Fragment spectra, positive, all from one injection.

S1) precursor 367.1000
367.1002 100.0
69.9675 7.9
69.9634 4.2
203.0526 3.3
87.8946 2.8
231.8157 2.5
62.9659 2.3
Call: Unassigned. Energy setting: 27.5.

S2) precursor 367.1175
335.0910 100.0 C20H15O5+ (CH4O lost)
367.1171 19.1 C21H19O6+ precursor
218.0725 17.4 C16H10O+•
307.0961 16.0 C19H15O4+ (C2H4O2 lost)
264.0779 15.1 C17H12O3+•
289.0856 14.5 C19H13O3+ (C2H6O3 lost)
261.0911 12.4 C18H13O2+
292.0728 12.1 C18H12O4+•
336.0955 11.5
219.0801 7.7 C16H11O+
Call: Ion formula C21H19O6+; adduct and structure open. Energy setting: 27.5.

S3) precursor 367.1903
367.1901 100.0 C23H27O4+ precursor
243.1380 86.1 C16H19O2+
211.1118 81.6 C15H15O+
137.0598 35.3 C8H9O2+
183.1170 29.3 C14H15+
196.0883 20.4 C14H12O+•
175.0756 15.0 C11H11O2+
203.1067 15.0 C13H15O2+
213.0911 12.0 C14H13O2+
228.1147 11.5 C15H16O2+•
Call: Ion formula C23H27O4+; adduct and structure open. Energy setting: 27.5.

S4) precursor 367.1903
243.1379 100.0 C16H19O2+
211.1117 88.9 C15H15O+
367.1902 83.3 C23H27O4+ precursor
137.0597 37.1 C8H9O2+
183.1168 27.6 C14H15+
196.0883 22.4 C14H12O+•
203.1068 15.6 C13H15O2+
175.0753 13.4 C11H11O2+
213.0909 12.4 C14H13O2+
143.0856 11.8 C11H11+
Call: Ion formula C23H27O4+; adduct and structure open. Energy setting: 27.5.

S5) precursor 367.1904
243.1379 100.0 C16H19O2+
367.1902 43.4 C23H27O4+ precursor
211.1117 17.3 C15H15O+
137.0596 17.1 C8H9O2+
203.1066 15.4 C13H15O2+
214.0987 10.9 C14H14O2+•
175.0754 10.0 C11H11O2+
201.0910 9.1 C13H13O2+
133.0648 8.7 C9H9O+
228.1145 7.3
Call: Ion formula C23H27O4+; adduct and structure open. Energy setting: 27.5.

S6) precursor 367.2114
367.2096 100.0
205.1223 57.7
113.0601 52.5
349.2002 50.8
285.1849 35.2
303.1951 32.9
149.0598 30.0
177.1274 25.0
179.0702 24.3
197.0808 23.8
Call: No confident match or formula. Energy setting: 27.5.

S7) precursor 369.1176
207.0651 100.0 C11H11O4+
175.0390 55.2 C10H7O3+
119.0494 41.7 C8H7O+
147.0440 35.5 C9H7O2+
91.0548 28.8 C7H7+
351.1073 28.3 C17H19O8+ (H2O lost)
81.0341 27.4 C5H5O+
109.0287 10.5 C6H5O2+
69.0343 8.8 C4H5O+
85.0290 8.1 C4H5O2+
Call: Ion formula C17H21O9+; adduct and structure open. Class: Cinnamic acids and derivatives. Energy setting: 27.5.

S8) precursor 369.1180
219.0652 100.0 C12H11O4+
249.0759 70.8 C13H13O5+
273.0758 31.4 C15H13O5+ (C2H8O4 lost)
245.0809 17.9 C14H13O4+
303.0862 16.9 C16H15O6+ (CH6O3 lost)
315.0864 15.0 C17H15O6+ (3 H2O lost)
203.0704 14.4 C12H11O3+
333.0967 13.2 C17H17O7+ (2 H2O lost)
231.0652 12.4 C13H11O4+
297.0759 11.0 C17H13O5+ (H8O4 lost)
Call: Ion C17H21O9+, likely [M+H]+ of C17H20O9; structure open. Energy setting: 27.5.

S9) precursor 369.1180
207.0652 100.0 C11H11O4+
175.0391 53.5 C10H7O3+
119.0494 40.1 C8H7O+
147.0441 31.5 C9H7O2+
91.0548 29.0 C7H7+
351.1072 27.3 C17H19O8+ (H2O lost)
81.0342 25.3 C5H5O+
69.0343 8.4 C4H5O+
109.0288 8.4 C6H5O2+
85.0291 8.0 C4H5O2+
Call: Ion formula C17H21O9+; adduct and structure open. Class: Cinnamic acids and derivatives. Energy setting: 27.5.

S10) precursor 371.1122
167.0703 100.0 C9H11O3+
217.0494 84.4 C12H9O4+
107.0495 50.1 C7H7O+
79.0549 29.4 C6H7+
161.0596 19.8 C10H9O2+
299.0911 14.4 C17H15O5+ (C3H4O2 lost)
353.1014 13.2 C20H17O6+ (H2O lost)
124.0521 11.0 C7H8O2+•
371.1121 10.6 C20H19O7+ precursor
123.0443 10.5 C7H7O2+
Call: Ion formula C20H19O7+; adduct and structure open. Energy setting: 27.5.
Chance of each structure: COc1cc(C2c3cc(O)c(O)cc3C(O)C3COC(=O)C23)cc(OC)c1O as [M+H-H2O]+ 0.13; COc1cc2c(cc1OC)C1C(=O)C3(O)C=Cc4occc4C3OC1CO2 as [M+H]+ 0.03; other 0.84

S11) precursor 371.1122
167.0703 100.0 C9H11O3+
217.0494 88.8 C12H9O4+
107.0495 58.7 C7H7O+
79.0549 30.1 C6H7+
161.0597 23.9 C10H9O2+
299.0913 13.8 C17H15O5+ (C3H4O2 lost)
115.0545 13.1 C9H7+
353.1013 12.5 C20H17O6+ (H2O lost)
124.0521 12.0 C7H8O2+•
123.0443 10.7 C7H7O2+
Call: Ion formula C20H19O7+; adduct and structure open. Energy setting: 27.5.
Chance of each structure: COc1cc(C2c3cc(O)c(O)cc3C(O)C3COC(=O)C23)cc(OC)c1O as [M+H-H2O]+ 0.13; COc1cc2c(cc1OC)C1C(=O)C3(O)C=Cc4occc4C3OC1CO2 as [M+H]+ 0.03; other 0.84

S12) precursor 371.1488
325.1432 100.0 C20H21O4+ (CH2O2 lost)
233.0804 66.4 C13H13O4+
247.0964 48.5 C14H15O4+
371.1485 44.3 C21H23O6+ precursor
151.0390 41.9 C8H7O3+
165.0547 24.6 C9H9O3+
310.1198 22.8 C19H18O4+•
205.0859 18.3 C12H13O3+
219.1010 15.5 C13H15O3+
173.0596 15.3 C11H9O2+
Call: Ion formula C21H23O6+; adduct and structure open. Energy setting: 27.5.

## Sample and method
Species named by the depositors: Callistemon rigidus
Acquired on: Q Exactive
Dataset: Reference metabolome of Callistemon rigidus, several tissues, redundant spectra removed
